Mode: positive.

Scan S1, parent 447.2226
81.070=29 <C6H9+>
85.029=56 <C4H5O2+>
97.029=18 <C5H5O2+>
105.070=14 <C8H9+>
109.029=13 <C6H5O2+>
123.117=29 <C9H15+>
127.039=41 <C6H7O3+>
145.049=20 <C6H9O4+>
147.117=98 <C11H15+>
165.127=88 <C11H17O+>
183.138=13 <C11H19O2+>
229.143=30 <C12H21O4+>
267.158=21
285.170=100 <C15H25O5+>
What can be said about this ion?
Ion formula C21H35O10+; adduct and structure open. Retention 5.0 min.

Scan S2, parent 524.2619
86.097=5 <C5H12N+>
104.107=100 <C5H14NO+>
184.073=87 <C10H11NNaO+>
506.252=12 <C28H37NNaO6+>
524.262=56 <C28H39NNaO7+ (precursor)>
What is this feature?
Formula C28H39NO7 ([M+Na]+), rings plus double bonds: 10. No structure assigned. Retention 5.0 min.

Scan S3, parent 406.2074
85.029=4
99.044=10 <C5H7O2+>
105.070=6 <C8H9+>
107.086=5 <C8H11+>
121.101=6 <C9H13+>
145.049=4
145.102=5 <C11H13+>
163.112=49 <C11H15O+>
181.122=27 <C11H17O2+>
191.107=100 <C12H15O2+>
209.117=31 <C12H17O3+>
227.128=59 <C12H19O4+>
What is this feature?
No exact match. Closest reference: Deoxyloganic acid (Not validated), CC1CCC2C(C(=O)O)=COC(OC3OC(CO)C(O)C(O)C3O)C12 ([M+NH4]+ 378.1759), shifted by +28.0313 (+C2H4). So [M+NH4]+ of C18H28O9. Treat the relationship as a lead only. Retention 5.0 min.

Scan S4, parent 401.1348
69.034=6 <C4H5O+>
81.034=8 <C5H5O+>
85.029=7 <C4H5O2+>
97.029=7 <C5H5O2+>
99.044=4 <C5H7O2+>
106.029=69 <C6H4NO+>
109.029=21 <C6H5O2+>
116.050=34 <C8H6N+>
124.039=83 <C6H6NO2+>
127.039=18 <C6H7O3+>
250.071=100 <C12H12NO5+>
268.081=75 <C12H14NO6+>
295.093=6 <C13H15N2O6+>
401.134=90 <C20H21N2O7+ (precursor)>
Which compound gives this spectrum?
C20H21N2O7+; most likely C20H20N2O7 as [M+H]+. No structure assigned. Retention 5.1 min.
Chance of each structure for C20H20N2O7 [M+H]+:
- N#CC(OC1OC(COC(=O)c2cccnc2)C(O)C(O)C1O)c1ccccc1 (in silico) (0.20)
- none of these (0.80)

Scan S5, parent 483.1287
147.044=74 <C9H7O2+>
163.039=100 <C9H7O3+>
303.086=25 <C16H15O6+>
319.081=9 <C16H15O7+>
483.128=5 <C25H23O10+ (precursor)>
What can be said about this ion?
Ion formula C25H23O10+; adduct and structure open. Retention 5.2 min.

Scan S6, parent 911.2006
147.045=5 <C9H7O2+>
159.027=5 <C4H8NaO5+>
169.025=10 <C9H6NaO2+>
185.021=5 <C9H6NaO3+>
305.063=9
321.058=100 <C13H14NaO8+>
467.095=86 <C22H20NaO10+>
Identity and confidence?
C44H40NaO20+; most likely C22H20O10 as [2M+Na]+. No structure assigned. Likely class: Cinnamic acids and derivatives. Another ion of the same compound would help confirm this. Retention 5.5 min.

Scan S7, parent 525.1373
117.055=16 <C5H9O3+>
163.039=5 <C9H7O3+>
439.136=29
481.147=100 <C24H26NaO9+>
525.137=57 <C25H26NaO11+ (precursor)>
What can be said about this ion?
C25H26NaO11+; most likely C25H26O11 as [M+Na]+. No structure assigned. Retention 5.9 min.

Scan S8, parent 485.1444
91.055=100 <C7H7+>
97.029=3
109.029=4 <C6H5O2+>
121.029=20 <C7H5O2+>
127.039=7 <C6H7O3+>
143.049=9 <C10H7O+>
147.044=74 <C9H7O2+>
209.096=16 <C15H13O+>
Annotation?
Ion formula probably C25H25O10+. Another ion of the same compound would help confirm this. Retention 5.9 min.

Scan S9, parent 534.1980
109.029=8 <C6H5O2+>
127.039=10 <C6H7O3+>
147.044=100 <C9H7O2+>
165.055=13 <C9H9O3+>
291.086=5 <C15H15O6+>
395.097=38 <C18H19O10+>
Annotation?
C26H32NO11+; most likely C26H28O11 as [M+NH4]+. No structure assigned. Likely class: Cinnamic acids and derivatives. Retention 6.2 min.

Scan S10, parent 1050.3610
109.029=5 <C6H5O2+>
127.039=7 <C6H7O3+>
147.044=78 <C9H7O2+>
165.055=14 <C9H9O3+>
291.086=4
395.097=100 <C18H19O10+>
What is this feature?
C52H60NO22+; most likely C26H28O11 as [2M+NH4]+. No structure assigned. Likely class: Cinnamic acids and derivatives. Another ion of the same compound would help confirm this. Retention 6.2 min.

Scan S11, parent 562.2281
109.029=7 <C6H5O2+>
127.039=9 <C6H7O3+>
147.044=100 <C9H7O2+>
165.055=12 <C9H9O3+>
289.104=6
290.108=9
291.087=4
395.098=47 <C18H19O10+>
Best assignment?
C28H36NO11+; most likely C28H32O11 as [M+NH4]+. No structure assigned. Retention 6.2 min.

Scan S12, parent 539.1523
373.089=4
435.140=4
453.152=25 <C23H26NaO8+>
495.163=100 <C25H28NaO9+>
539.152=69 <C26H28NaO11+ (precursor)>
Which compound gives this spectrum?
C26H28NaO11+; most likely C26H28O11 as [M+Na]+. No structure assigned. Likely class: Cinnamic acids and derivatives. Retention 6.3 min.
Chance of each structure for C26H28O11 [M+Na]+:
- O=C(O)CC(=O)OCC1OC(OCCc2ccccc2)C(OC(=O)C=Cc2ccc(O)cc2)C(O)C1O (in silico) (0.12)
- none of these (0.88)

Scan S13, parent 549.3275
57.034=9 <C3H5O+>
81.070=12 <C6H9+>
85.029=8 <C4H5O2+>
95.086=18 <C7H11+>
97.029=17 <C5H5O2+>
97.102=10 <C7H13+>
109.102=16 <C8H13+>
111.117=8 <C8H15+>
117.055=68 <C5H9O3+>
123.117=12 <C9H15+>
127.039=14 <C6H7O3+>
145.050=33 <C6H9O4+>
229.216=10 <C14H29O2+>
327.253=100 <C19H35O4+>
Best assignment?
C27H49O11+; most likely C27H48O11 as [M+H]+. No structure assigned. Retention 6.4 min.

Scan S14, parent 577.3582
57.034=11 <C3H5O+>
69.071=8 <C5H9+>
81.070=12 <C6H9+>
83.086=12 <C6H11+>
85.029=8 <C4H5O2+>
95.086=17 <C7H11+>
97.029=16 <C5H5O2+>
97.102=10 <C7H13+>
109.101=14 <C8H13+>
117.055=70 <C5H9O3+>
123.117=8 <C9H15+>
127.039=13 <C6H7O3+>
145.050=33 <C6H9O4+>
355.284=100 <C21H39O4+>
Best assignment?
C29H53O11+; most likely C29H52O11 as [M+H]+. No structure assigned. Retention 7.1 min.

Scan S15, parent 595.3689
57.035=6 <C3H5O+>
81.071=5 <C6H9+>
93.071=4
95.086=7 <C7H11+>
109.102=4
117.055=100 <C5H9O3+>
121.102=4
133.100=4
145.050=9 <C6H9O4+>
205.071=6 <C8H13O6+>
355.283=17
373.295=7 <C21H41O5+>
467.374=3
Annotation?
Ion formula C29H55O12+; adduct and structure open. Another ion of the same compound would help confirm this. Retention 7.1 min.

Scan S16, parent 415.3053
57.034=31 <C3H5O+>
69.071=13 <C5H9+>
81.070=24 <C6H9+>
83.086=26 <C6H11+>
95.086=40 <C7H11+>
97.102=16 <C7H13+>
109.101=27 <C8H13+>
117.055=100 <C5H9O3+>
119.086=95 <C9H11+>
123.117=16 <C9H15+>
137.132=12 <C10H17+>
221.226=8 <C16H29+>
239.237=12 <C16H31O+>
299.258=14 <C18H35O3+>
Which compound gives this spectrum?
Ion formula C23H43O6+; adduct and structure open. Retention 7.7 min.

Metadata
Organism or sample type: Prunus africana
Acquired on: Orbitrap Fusion
This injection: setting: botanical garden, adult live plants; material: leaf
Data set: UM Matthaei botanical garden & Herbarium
Keywords: Plant peptides
